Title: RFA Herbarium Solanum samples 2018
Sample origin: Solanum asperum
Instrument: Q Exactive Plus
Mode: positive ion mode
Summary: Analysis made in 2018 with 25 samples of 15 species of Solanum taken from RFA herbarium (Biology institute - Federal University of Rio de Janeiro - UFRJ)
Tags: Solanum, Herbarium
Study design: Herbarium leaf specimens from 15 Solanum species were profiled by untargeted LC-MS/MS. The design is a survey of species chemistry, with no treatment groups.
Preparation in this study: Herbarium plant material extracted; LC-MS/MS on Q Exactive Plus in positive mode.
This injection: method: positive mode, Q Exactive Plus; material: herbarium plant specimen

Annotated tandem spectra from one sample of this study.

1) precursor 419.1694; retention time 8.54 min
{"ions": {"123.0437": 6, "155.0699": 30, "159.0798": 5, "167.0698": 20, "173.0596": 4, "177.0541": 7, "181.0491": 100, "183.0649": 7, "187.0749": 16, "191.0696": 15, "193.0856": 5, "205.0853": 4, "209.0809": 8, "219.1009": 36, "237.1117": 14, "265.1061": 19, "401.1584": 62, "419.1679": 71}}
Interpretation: C22H27O8+; most likely C22H26O8 as [M+H]+. No structure assigned. Confidence 0.91.
Chance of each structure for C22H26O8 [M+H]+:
  syringaresinol, COc1cc(C2OCC3C(c4cc(OC)c(O)c(OC)c4)OCC23)cc(OC)c1O: 8%
  COc1cc(C(=O)C2COC(c3cc(OC)c(O)c(OC)c3)C2C)cc(OC)c1O (in silico): 4%
  not listed: 88%
Fragment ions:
  419.1679 C22H27O8+ (precursor)
  401.1584 C22H25O7+
  265.1061 C14H17O5+
  237.1117 C13H17O4+
  219.1009 C13H15O3+
  209.0809 C11H13O4+
  205.0853 C12H13O3+
  193.0856 C11H13O3+
  191.0696 C11H11O3+
  187.0749 C12H11O2+
  183.0649 C9H11O4+
  181.0491 C9H9O4+
  177.0541 C10H9O3+
  173.0596 C11H9O2+
  167.0698 C9H11O3+
  159.0798 C11H11O+
  155.0699 C8H11O3+
  123.0437 C7H7O2+

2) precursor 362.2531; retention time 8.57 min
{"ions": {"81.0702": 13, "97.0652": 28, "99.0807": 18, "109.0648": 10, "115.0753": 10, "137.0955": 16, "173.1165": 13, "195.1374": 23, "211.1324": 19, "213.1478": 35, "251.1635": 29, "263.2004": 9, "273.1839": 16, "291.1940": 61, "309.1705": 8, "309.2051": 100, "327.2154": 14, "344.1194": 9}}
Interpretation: C18H36NO6+; most likely C18H32O6 as [M+NH4]+. No structure assigned. Confidence 0.96.
Fragment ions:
  327.2154 C18H31O5+
  309.2051 C18H29O4+
  273.1839 C18H25O2+
  263.2004 C17H27O2+
  251.1635 C15H23O3+
  213.1478 C12H21O3+
  195.1374 C12H19O2+
  173.1165 C9H17O3+
  137.0955 C9H13O+
  115.0753 C6H11O2+
  109.0648 C7H9O+
  99.0807 C6H11O+
  97.0652 C6H9O+
  81.0702 C6H9+

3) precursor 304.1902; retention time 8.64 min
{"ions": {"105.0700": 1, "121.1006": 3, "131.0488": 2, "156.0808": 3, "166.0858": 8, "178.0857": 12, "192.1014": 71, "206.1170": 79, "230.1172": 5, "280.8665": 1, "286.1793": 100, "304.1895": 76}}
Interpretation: Ion formula C18H26NO3+; adduct and structure open. Confidence 1.00.
Fragment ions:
  304.1895 C18H26NO3+ (precursor)
  286.1793 C18H24NO2+
  230.1172 C14H16NO2+
  206.1170 C12H16NO2+
  192.1014 C11H14NO2+
  178.0857 C10H12NO2+
  166.0858 C9H12NO2+

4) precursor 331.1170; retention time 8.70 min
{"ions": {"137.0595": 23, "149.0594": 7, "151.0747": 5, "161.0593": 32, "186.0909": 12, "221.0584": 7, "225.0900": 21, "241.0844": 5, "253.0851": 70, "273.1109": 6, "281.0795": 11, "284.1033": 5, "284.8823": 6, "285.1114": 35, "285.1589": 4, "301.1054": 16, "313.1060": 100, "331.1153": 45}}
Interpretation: C18H19O6+; most likely C18H18O6 as [M+H]+. No structure assigned. Confidence 0.94.
Chance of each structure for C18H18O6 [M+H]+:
  Ficusal, COc1cc(C2Oc3c(OC)cc(C=O)cc3C2CO)ccc1O: 34%
  COc1cc(O)cc(C2Oc3c(OC)cc(C=O)cc3C2CO)c1: 5%
  3,4-bis(4-hydroxy-3-methoxyphenyl)oxolan-2-one, COc1cc(C2COC(=O)C2c2ccc(O)c(OC)c2)ccc1O: 5%
  not listed: 56%
Fragment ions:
  331.1153 C18H19O6+ (precursor)
  313.1060 C18H17O5+
  285.1114 C17H17O4+
  281.0795 C17H13O4+
  273.1109 C16H17O4+
  253.0851 C16H13O3+
  225.0900 C15H13O2+
  161.0593 C10H9O2+
  151.0747 C9H11O2+
  149.0594 C9H9O2+
  137.0595 C8H9O2+

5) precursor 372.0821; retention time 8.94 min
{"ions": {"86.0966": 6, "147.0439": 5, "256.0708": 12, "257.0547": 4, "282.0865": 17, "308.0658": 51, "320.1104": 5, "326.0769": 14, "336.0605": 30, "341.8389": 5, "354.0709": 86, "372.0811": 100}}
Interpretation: C17H14N3O7+; most likely C17H13N3O7 as [M+H]+. No structure assigned. Confidence 0.83.
Chance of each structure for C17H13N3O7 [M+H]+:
  COc1cc(C(O)C(=O)c2nc3ccc([N+](=O)[O-])cc3[nH]c2=O)ccc1O: 39%
  not listed: 61%
Fragment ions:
  372.0811 C17H14N3O7+ (precursor)
  354.0709 C17H12N3O6+
  336.0605 C17H10N3O5+
  326.0769 C16H12N3O5+
  308.0658 C16H10N3O4+
  282.0865 C15H12N3O3+
  257.0547 C13H9N2O4+
  256.0708 C13H10N3O3+
  147.0439 C9H7O2+

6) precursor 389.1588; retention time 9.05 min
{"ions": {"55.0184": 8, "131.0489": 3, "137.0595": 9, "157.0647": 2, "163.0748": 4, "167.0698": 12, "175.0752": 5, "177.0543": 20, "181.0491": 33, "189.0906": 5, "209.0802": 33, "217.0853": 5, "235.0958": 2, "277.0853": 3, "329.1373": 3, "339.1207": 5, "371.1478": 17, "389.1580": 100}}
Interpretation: Ion formula C21H25O7+; adduct and structure open. Likely class: Furanoid lignans. Confidence 1.00.
Fragment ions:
  389.1580 C21H25O7+ (precursor)
  371.1478 C21H23O6+
  329.1373 C19H21O5+
  277.0853 C18H13O3+
  235.0958 C13H15O4+
  217.0853 C13H13O3+
  209.0802 C11H13O4+
  189.0906 C12H13O2+
  181.0491 C9H9O4+
  177.0543 C10H9O3+
  175.0752 C11H11O2+
  167.0698 C9H11O3+
  163.0748 C10H11O2+
  157.0647 C11H9O+
  137.0595 C8H9O2+
  131.0489 C9H7O+
  55.0184 C3H3O+

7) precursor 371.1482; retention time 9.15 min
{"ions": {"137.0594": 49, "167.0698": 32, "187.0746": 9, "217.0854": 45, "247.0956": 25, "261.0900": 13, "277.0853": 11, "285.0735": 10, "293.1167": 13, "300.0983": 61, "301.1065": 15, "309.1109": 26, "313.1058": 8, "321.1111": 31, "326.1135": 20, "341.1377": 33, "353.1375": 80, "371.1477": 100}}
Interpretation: Ion formula C21H23O6+; adduct and structure open. Confidence 0.99.
Fragment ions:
  371.1477 C21H23O6+ (precursor)
  353.1375 C21H21O5+
  341.1377 C20H21O5+
  326.1135 C19H18O5+•
  321.1111 C20H17O4+
  313.1058 C18H17O5+
  309.1109 C19H17O4+
  301.1065 C17H17O5+
  300.0983 C17H16O5+•
  293.1167 C19H17O3+
  277.0853 C18H13O3+
  261.0900 C18H13O2+
  247.0956 C14H15O4+
  217.0854 C13H13O3+
  187.0746 C12H11O2+
  167.0698 C9H11O3+
  137.0594 C8H9O2+

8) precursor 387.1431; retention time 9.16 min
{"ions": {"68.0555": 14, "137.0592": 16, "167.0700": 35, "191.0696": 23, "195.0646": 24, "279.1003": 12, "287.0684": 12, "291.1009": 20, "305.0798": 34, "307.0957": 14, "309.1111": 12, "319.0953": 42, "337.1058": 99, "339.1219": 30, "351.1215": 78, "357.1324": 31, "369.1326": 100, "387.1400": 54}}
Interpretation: Unassigned.

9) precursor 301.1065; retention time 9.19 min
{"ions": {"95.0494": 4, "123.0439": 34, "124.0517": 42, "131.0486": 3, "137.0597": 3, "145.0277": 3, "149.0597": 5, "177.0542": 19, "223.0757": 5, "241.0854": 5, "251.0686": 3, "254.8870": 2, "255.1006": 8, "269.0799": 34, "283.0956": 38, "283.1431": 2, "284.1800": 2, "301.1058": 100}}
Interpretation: Ion formula C17H17O5+; adduct and structure open. Confidence 1.00.
Fragment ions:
  301.1058 C17H17O5+ (precursor)
  283.0956 C17H15O4+
  269.0799 C16H13O4+
  255.1006 C16H15O3+
  241.0854 C15H13O3+
  223.0757 C15H11O2+
  177.0542 C10H9O3+
  149.0597 C9H9O2+
  145.0277 C9H5O2+
  137.0597 C8H9O2+
  131.0486 C9H7O+
  124.0517 C7H8O2+•
  123.0439 C7H7O2+
  95.0494 C6H7O+

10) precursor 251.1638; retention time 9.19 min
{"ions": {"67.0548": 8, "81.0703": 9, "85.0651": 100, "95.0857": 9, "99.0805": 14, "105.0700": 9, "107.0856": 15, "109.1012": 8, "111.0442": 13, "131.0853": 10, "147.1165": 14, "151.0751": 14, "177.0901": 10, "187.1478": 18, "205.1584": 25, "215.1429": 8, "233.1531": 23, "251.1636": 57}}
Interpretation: C15H23O3+; most likely C15H22O3 as [M+H]+. No structure assigned. Confidence 0.78.
Fragment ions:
  251.1636 C15H23O3+ (precursor)
  233.1531 C15H21O2+
  215.1429 C15H19O+
  205.1584 C14H21O+
  187.1478 C14H19+
  177.0901 C11H13O2+
  151.0751 C9H11O2+
  147.1165 C11H15+
  131.0853 C10H11+
  111.0442 C6H7O2+
  109.1012 C8H13+
  107.0856 C8H11+
  105.0700 C8H9+
  99.0805 C6H11O+
  95.0857 C7H11+
  85.0651 C5H9O+
  81.0703 C6H9+
  67.0548 C5H7+

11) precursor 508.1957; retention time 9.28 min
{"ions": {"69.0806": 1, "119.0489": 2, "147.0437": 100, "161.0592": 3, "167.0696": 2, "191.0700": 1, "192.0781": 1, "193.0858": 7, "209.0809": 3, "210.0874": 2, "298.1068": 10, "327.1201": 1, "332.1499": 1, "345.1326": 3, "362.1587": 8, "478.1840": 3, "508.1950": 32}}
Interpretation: Ion formula C28H30NO8+; adduct and structure open. Confidence 0.93.
Chance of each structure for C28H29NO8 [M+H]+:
  COc1cc(C2Oc3cc(CCNC(=O)C=Cc4ccc(O)cc4)ccc3OC2CO)cc(OC)c1O (in silico): 7%
  COc1cc(C2Oc3ccc(CCNC(=O)C=Cc4ccc(O)cc4)cc3OC2CO)cc(OC)c1O (in silico): 5%
  not listed: 88%
Fragment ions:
  508.1950 C28H30NO8+ (precursor)
  362.1587 C19H24NO6+
  298.1068 C17H16NO4+
  193.0858 C11H13O3+
  147.0437 C9H7O2+

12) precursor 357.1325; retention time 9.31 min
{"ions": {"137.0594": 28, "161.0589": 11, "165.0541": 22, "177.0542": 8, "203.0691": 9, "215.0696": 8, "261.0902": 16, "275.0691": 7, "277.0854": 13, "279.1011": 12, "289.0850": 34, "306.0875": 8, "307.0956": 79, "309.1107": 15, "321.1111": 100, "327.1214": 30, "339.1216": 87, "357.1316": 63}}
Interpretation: Ion formula C20H21O6+; adduct and structure open. Confidence 1.00.
Fragment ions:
  357.1316 C20H21O6+ (precursor)
  339.1216 C20H19O5+
  327.1214 C19H19O5+
  321.1111 C20H17O4+
  307.0956 C19H15O4+
  289.0850 C19H13O3+
  279.1011 C18H15O3+
  277.0854 C18H13O3+
  275.0691 C18H11O3+
  261.0902 C18H13O2+
  215.0696 C13H11O3+
  203.0691 C12H11O3+
  177.0542 C10H9O3+
  165.0541 C9H9O3+
  161.0589 C10H9O2+
  137.0594 C8H9O2+

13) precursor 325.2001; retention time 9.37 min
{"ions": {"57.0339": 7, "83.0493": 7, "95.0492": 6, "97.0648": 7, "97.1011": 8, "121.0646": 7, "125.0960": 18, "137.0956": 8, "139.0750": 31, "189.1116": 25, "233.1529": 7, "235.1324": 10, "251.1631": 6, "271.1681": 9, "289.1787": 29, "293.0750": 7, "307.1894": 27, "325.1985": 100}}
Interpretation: Unknown.

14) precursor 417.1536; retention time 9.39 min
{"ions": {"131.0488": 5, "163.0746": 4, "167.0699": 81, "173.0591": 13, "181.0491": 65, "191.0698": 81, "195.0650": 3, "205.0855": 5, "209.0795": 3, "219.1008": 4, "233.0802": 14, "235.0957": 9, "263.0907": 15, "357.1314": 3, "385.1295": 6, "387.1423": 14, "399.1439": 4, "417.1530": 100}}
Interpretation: Ion formula C22H25O8+; adduct and structure open. Likely class: Furanoid lignans. Confidence 1.00.
Fragment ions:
  417.1530 C22H25O8+ (precursor)
  399.1439 C22H23O7+
  387.1423 C21H23O7+
  263.0907 C14H15O5+
  235.0957 C13H15O4+
  233.0802 C13H13O4+
  219.1008 C13H15O3+
  205.0855 C12H13O3+
  191.0698 C11H11O3+
  181.0491 C9H9O4+
  173.0591 C11H9O2+
  167.0699 C9H11O3+
  163.0746 C10H11O2+
  131.0488 C9H7O+

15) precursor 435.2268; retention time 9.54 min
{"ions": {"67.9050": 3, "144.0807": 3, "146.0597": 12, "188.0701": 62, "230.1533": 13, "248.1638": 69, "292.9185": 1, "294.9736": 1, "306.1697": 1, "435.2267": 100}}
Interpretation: Ion formula C26H31N2O4+; adduct and structure open. Confidence 0.98.
Fragment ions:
  435.2267 C26H31N2O4+ (precursor)
  248.1638 C15H22NO2+
  230.1533 C15H20NO+
  188.0701 C11H10NO2+
  146.0597 C9H8NO+

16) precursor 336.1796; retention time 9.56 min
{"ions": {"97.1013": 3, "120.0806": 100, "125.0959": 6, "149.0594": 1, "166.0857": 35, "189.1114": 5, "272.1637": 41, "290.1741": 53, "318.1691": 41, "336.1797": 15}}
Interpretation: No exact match. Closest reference: 3-hydroxynonanoyl phenylalanine, CCCCCCC(O)CC(=O)NC(Cc1ccccc1)C(=O)O ([M+H]+ 322.2013), shifted by +13.9793 (+O -H2). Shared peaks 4, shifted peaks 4. Ion C18H26NO5+, neutral C18H25NO5. The scaffold is a hypothesis.
Fragment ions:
  336.1797 C18H26NO5+ (precursor)
  318.1691 C18H24NO4+
  290.1741 C17H24NO3+
  272.1637 C17H22NO2+
  166.0857 C9H12NO2+
  149.0594 C9H9O2+
  125.0959 C8H13O+
  120.0806 C8H10N+
  97.1013 C7H13+

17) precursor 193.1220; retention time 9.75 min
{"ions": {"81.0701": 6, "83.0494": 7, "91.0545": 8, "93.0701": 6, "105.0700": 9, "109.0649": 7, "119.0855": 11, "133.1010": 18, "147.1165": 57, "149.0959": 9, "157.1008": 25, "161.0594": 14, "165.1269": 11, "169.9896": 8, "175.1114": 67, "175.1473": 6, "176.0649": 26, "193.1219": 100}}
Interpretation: Ion formula C12H17O2+; adduct and structure open. Confidence 1.00.
Chance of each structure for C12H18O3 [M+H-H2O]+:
  Jasmonic acid, CCC=CCC1C(=O)CCC1CC(=O)O: 14%
  not listed: 86%
Fragment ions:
  193.1219 C12H17O2+ (precursor)
  175.1114 C12H15O+
  165.1269 C11H17O+
  157.1008 C12H13+
  149.0959 C10H13O+
  147.1165 C11H15+
  133.1010 C10H13+
  119.0855 C9H11+
  109.0649 C7H9O+
  105.0700 C8H9+
  93.0701 C7H9+
  91.0545 C7H7+
  83.0494 C5H7O+
  81.0701 C6H9+

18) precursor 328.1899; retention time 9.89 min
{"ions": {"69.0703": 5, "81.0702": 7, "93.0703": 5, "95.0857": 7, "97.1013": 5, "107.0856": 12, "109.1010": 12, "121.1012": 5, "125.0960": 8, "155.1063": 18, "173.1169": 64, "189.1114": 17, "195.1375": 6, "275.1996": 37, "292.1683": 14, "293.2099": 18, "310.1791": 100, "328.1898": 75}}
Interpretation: Ion formula C20H26NO3+; adduct and structure open. Confidence 0.97.
Fragment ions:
  328.1898 C20H26NO3+ (precursor)
  310.1791 C20H24NO2+
  292.1683 C20H22NO+
  195.1375 C12H19O2+
  173.1169 C9H17O3+
  155.1063 C9H15O2+
  125.0960 C8H13O+
  121.1012 C9H13+
  109.1010 C8H13+
  107.0856 C8H11+
  97.1013 C7H13+
  95.0857 C7H11+
  93.0703 C7H9+
  81.0702 C6H9+
  69.0703 C5H9+

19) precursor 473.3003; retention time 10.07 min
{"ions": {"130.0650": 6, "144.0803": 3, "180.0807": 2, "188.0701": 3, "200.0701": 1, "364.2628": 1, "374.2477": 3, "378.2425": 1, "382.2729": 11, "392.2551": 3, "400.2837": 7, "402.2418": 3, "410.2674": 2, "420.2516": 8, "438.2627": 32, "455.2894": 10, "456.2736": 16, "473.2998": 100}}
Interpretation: Tentative composition C27H41N2O5+. Confidence 0.89.
Fragment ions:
  473.2998 C27H41N2O5+ (precursor)
  456.2736 C27H38NO5+
  455.2894 C27H39N2O4+
  438.2627 C27H36NO4+
  420.2516 C27H34NO3+
  410.2674 C26H36NO3+
  402.2418 C27H32NO2+
  400.2837 C25H38NO3+
  392.2551 C23H36O5+•
  382.2729 C25H36NO2+
  374.2477 C26H32NO+
  364.2628 C25H34NO+
  188.0701 C11H10NO2+
  180.0807 C13H10N+
  144.0803 C10H10N+
  130.0650 C9H8N+

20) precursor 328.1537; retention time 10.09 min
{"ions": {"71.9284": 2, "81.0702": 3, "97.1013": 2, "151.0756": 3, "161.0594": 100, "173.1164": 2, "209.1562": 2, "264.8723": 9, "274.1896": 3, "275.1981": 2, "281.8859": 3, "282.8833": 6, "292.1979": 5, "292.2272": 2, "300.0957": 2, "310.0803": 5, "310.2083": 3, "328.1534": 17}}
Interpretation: Ion formula C19H22NO4+; adduct and structure open. Confidence 0.98.
Fragment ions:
  328.1534 C19H22NO4+ (precursor)
  161.0594 C10H9O2+

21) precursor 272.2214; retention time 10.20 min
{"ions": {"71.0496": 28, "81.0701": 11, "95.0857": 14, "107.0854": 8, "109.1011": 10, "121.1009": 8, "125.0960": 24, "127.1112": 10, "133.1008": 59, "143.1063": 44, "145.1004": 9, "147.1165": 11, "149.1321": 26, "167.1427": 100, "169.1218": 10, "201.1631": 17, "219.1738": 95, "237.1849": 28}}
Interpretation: C15H30NO3+; most likely C15H26O3 as [M+NH4]+. No structure assigned. Confidence 0.94.
Fragment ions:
  237.1849 C15H25O2+
  219.1738 C15H23O+
  201.1631 C15H21+
  169.1218 C10H17O2+
  167.1427 C11H19O+
  149.1321 C11H17+
  147.1165 C11H15+
  145.1004 C11H13+
  143.1063 C8H15O2+
  133.1008 C10H13+
  127.1112 C8H15O+
  125.0960 C8H13O+
  121.1009 C9H13+
  109.1011 C8H13+
  107.0854 C8H11+
  95.0857 C7H11+
  81.0701 C6H9+
  71.0496 C4H7O+

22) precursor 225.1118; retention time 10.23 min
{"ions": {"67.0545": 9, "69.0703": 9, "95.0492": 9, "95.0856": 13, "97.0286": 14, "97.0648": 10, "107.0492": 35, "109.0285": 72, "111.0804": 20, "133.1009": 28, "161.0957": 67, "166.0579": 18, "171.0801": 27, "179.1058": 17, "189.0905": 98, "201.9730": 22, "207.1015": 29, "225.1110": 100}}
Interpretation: C12H17O4+; most likely C12H16O4 as [M+H]+. No structure assigned. Confidence 0.86.
Chance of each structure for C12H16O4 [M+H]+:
  7-(2,5-dioxocyclopent-3-en-1-yl)heptanoic acid, O=C(O)CCCCCCC1C(=O)C=CC1=O: 37%
  not listed: 63%
Fragment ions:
  225.1110 C12H17O4+ (precursor)
  207.1015 C12H15O3+
  189.0905 C12H13O2+
  179.1058 C11H15O2+
  171.0801 C12H11O+
  161.0957 C11H13O+
  133.1009 C10H13+
  111.0804 C7H11O+
  109.0285 C6H5O2+
  107.0492 C7H7O+
  97.0648 C6H9O+
  97.0286 C5H5O2+
  95.0856 C7H11+
  95.0492 C6H7O+
  69.0703 C5H9+
  67.0545 C5H7+

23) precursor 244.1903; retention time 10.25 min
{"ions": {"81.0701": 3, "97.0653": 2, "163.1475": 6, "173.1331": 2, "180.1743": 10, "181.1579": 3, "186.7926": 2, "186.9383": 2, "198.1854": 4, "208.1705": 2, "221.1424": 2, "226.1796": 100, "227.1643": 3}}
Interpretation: C13H26NO3+; most likely C13H25NO3 as [M+H]+. No structure assigned. Confidence 0.98.
Chance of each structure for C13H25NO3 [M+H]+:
  13-amino-13-oxotridecanoic acid, NC(=O)CCCCCCCCCCCC(=O)O (in silico): 8%
  N-Undecanoylglycine, CCCCCCCCCCC(=O)NCC(=O)O: 5%
  NCCCC(=O)CCCCCCCCC(=O)O (in silico): 4%
  not listed: 83%
Fragment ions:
  226.1796 C13H24NO2+
  180.1743 C12H22N+
  163.1475 C12H19+

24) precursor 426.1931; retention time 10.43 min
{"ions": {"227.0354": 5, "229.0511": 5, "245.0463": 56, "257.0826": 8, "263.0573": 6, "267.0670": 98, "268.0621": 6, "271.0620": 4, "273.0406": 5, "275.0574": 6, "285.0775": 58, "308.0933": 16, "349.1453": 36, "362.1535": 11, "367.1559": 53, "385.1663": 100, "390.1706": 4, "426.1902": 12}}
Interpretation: No annotation.

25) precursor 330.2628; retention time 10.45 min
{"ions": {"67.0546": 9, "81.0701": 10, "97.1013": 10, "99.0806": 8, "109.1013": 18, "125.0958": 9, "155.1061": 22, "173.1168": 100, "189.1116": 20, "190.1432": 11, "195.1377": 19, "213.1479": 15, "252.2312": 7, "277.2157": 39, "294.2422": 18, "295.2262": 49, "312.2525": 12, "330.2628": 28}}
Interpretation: Tentative composition C18H36NO4+. Another ion of the same compound would help confirm this. Confidence 0.74.
Fragment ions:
  330.2628 C18H36NO4+ (precursor)
  312.2525 C18H34NO3+
  295.2262 C18H31O3+
  294.2422 C18H32NO2+
  277.2157 C18H29O2+
  252.2312 C16H30NO+
  213.1479 C12H21O3+
  190.1432 C9H20NO3+
  189.1116 C9H17O4+
  173.1168 C9H17O3+
  155.1061 C9H15O2+
  125.0958 C8H13O+
  109.1013 C8H13+
  99.0806 C6H11O+
  97.1013 C7H13+
  81.0701 C6H9+
  67.0546 C5H7+

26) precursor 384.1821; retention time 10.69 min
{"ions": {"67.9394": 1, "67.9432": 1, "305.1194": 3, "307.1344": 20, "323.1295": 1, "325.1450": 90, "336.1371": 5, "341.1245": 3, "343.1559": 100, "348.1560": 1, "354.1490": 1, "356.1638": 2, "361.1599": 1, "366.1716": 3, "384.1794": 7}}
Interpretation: No confident match or formula.

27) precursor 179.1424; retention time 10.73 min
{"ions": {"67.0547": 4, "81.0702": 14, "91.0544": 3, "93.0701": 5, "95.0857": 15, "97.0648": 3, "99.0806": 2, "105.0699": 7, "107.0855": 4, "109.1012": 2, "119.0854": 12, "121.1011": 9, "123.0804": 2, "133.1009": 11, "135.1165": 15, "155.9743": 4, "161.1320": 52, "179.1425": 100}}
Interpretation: Ion formula C12H19O+; adduct and structure open. Confidence 1.00.
Fragment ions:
  179.1425 C12H19O+ (precursor)
  161.1320 C12H17+
  135.1165 C10H15+
  133.1009 C10H13+
  123.0804 C8H11O+
  121.1011 C9H13+
  119.0854 C9H11+
  109.1012 C8H13+
  107.0855 C8H11+
  105.0699 C8H9+
  99.0806 C6H11O+
  97.0648 C6H9O+
  95.0857 C7H11+
  93.0701 C7H9+
  91.0544 C7H7+
  81.0702 C6H9+
  67.0547 C5H7+

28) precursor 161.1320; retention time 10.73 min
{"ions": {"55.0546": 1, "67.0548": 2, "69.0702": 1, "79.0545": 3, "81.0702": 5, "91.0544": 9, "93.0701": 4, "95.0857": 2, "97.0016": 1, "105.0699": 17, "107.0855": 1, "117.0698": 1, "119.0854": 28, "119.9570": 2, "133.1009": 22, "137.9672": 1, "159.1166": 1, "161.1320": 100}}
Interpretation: Ion formula C12H17+; adduct and structure open. Confidence 0.99.
Fragment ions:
  161.1320 C12H17+ (precursor)
  133.1009 C10H13+
  119.0854 C9H11+
  105.0699 C8H9+
  95.0857 C7H11+
  93.0701 C7H9+
  91.0544 C7H7+
  81.0702 C6H9+
  79.0545 C6H7+
  69.0702 C5H9+
  67.0548 C5H7+

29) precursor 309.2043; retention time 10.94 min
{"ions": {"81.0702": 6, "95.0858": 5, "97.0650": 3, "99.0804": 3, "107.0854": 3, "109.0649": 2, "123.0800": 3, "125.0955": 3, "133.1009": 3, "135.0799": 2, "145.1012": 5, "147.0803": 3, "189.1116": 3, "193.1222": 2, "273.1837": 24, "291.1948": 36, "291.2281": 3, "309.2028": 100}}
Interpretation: Unassigned.
